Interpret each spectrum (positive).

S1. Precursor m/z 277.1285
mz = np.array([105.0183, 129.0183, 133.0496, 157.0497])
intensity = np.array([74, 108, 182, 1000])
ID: [M+H]+, C12H20O7, CCOC(=O)CC(O)(CC(=O)OCC)C(=O)OCC, Triethyl citrate [level 2]. (Carboxylic acids and derivatives). tR 418 s.

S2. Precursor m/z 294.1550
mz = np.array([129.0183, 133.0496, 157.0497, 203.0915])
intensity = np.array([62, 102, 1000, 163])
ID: C12H20O7, seen as [M+NH4]+. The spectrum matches Triethyl citrate, CCOC(=O)CC(O)(CC(=O)OCC)C(=O)OCC (MSI level 2). (Carboxylic acids and derivatives). tR 419 s.

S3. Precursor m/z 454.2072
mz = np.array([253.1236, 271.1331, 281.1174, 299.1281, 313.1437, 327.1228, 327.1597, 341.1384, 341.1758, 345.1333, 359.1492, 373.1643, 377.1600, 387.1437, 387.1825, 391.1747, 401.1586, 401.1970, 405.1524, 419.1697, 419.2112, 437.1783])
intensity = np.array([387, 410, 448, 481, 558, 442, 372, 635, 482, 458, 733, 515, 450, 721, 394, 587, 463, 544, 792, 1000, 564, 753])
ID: Ion C22H32NO9+, likely [M+NH4]+ of C22H28O9; structure open. tR 421 s.

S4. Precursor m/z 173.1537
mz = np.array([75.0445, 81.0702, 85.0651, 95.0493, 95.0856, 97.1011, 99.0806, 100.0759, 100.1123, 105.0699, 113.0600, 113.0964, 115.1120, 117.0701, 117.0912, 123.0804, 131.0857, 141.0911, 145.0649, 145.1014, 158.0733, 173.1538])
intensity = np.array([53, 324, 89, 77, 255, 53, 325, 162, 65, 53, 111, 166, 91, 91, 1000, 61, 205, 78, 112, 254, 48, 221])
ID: Fragment formulas: 117.0912 C6H13O2+, 99.0806 C6H11O+. Ion C10H21O2+, likely [M+H]+ of C10H20O2; structure open. tR 422 s.

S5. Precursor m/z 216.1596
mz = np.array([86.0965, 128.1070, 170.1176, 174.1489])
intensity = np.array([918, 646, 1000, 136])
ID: C11H21NO3, seen as [M+H]+; assigned to Ethyl 3-(N-butylacetamido)propionate, CCCCN(CCC(=O)OCC)C(C)=O. Class: Carboxylic acids and derivatives. tR 422 s.
Structure candidates for C11H21NO3 [M+H]+, most likely first: 0.96 Ethyl 3-(N-butylacetamido)propionate, CCCCN(CCC(=O)OCC)C(C)=O | 0.04 none of these

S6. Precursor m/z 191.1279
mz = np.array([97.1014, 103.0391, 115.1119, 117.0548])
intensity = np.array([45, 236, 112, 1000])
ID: Ion C9H19O4+, likely [M+H]+ of C9H18O4; structure open. tR 424 s.

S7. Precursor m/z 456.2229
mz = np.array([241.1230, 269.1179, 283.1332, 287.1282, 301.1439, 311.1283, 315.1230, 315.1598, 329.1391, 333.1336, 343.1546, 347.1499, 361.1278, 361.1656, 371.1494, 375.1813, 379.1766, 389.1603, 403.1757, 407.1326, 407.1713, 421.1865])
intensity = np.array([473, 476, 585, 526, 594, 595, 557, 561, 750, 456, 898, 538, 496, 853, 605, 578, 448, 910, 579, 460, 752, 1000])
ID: Ion C22H34NO9+, likely [M+NH4]+ of C22H30O9; structure open. tR 424 s.

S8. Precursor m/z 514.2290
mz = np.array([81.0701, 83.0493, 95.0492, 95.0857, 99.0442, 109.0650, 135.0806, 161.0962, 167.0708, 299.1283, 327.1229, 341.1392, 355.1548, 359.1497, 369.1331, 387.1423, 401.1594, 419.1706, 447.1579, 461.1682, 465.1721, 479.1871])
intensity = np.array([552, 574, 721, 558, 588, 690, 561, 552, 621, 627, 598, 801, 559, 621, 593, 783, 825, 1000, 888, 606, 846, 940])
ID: Peaks explained: 419.1706 C22H27O8+, 401.1594 C22H25O7+, 95.0492 C6H7O+. Ion C24H36NO11+, likely [M+NH4]+ of C24H32O11; structure open. tR 425 s.

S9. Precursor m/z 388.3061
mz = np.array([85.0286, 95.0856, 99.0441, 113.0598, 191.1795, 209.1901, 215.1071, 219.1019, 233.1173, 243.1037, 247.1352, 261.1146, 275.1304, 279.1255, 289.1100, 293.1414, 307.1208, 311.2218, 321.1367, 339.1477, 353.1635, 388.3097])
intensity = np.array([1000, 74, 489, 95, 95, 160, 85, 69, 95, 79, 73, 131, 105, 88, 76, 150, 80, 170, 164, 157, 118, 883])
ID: Level 3: CAR 14:0;O | C21H41NO5 | [M+H]+. Only the carbons, unsaturation and extra oxygens of the chain are known. tR 426 s.

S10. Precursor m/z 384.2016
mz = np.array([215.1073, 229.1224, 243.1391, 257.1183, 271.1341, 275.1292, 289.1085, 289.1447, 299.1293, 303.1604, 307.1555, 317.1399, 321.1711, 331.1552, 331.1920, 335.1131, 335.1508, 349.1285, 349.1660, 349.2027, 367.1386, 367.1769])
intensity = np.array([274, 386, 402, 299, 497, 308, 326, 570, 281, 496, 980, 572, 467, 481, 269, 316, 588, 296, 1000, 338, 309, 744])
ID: Ion C19H30NO7+, likely [M+NH4]+ of C19H26O7; structure open. tR 427 s.

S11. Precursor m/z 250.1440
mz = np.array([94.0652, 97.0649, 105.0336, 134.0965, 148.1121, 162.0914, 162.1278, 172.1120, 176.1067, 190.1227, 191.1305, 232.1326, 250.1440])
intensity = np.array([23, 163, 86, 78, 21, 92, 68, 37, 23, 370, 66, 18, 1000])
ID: Composition C14H20NO3+; not identified further. tR 428 s.

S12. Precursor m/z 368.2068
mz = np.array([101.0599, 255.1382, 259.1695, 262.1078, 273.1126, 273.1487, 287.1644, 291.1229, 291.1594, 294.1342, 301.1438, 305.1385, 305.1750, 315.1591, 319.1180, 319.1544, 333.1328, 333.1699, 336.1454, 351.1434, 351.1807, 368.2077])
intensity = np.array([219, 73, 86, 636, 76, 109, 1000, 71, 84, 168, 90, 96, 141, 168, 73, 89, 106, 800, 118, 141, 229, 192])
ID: Main product ions: 351.1807 C19H27O6+, 333.1699 C19H25O5+, 315.1591 C19H23O4+, 294.1342 C15H20NO5+, 287.1644 C18H23O3+, 101.0599 C5H9O2+. Ion C19H30NO6+, likely [M+NH4]+ of C19H26O6; structure open. tR 430 s.

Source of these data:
Source given for the study: environmental samples
Acquired on: Q Exactive
Study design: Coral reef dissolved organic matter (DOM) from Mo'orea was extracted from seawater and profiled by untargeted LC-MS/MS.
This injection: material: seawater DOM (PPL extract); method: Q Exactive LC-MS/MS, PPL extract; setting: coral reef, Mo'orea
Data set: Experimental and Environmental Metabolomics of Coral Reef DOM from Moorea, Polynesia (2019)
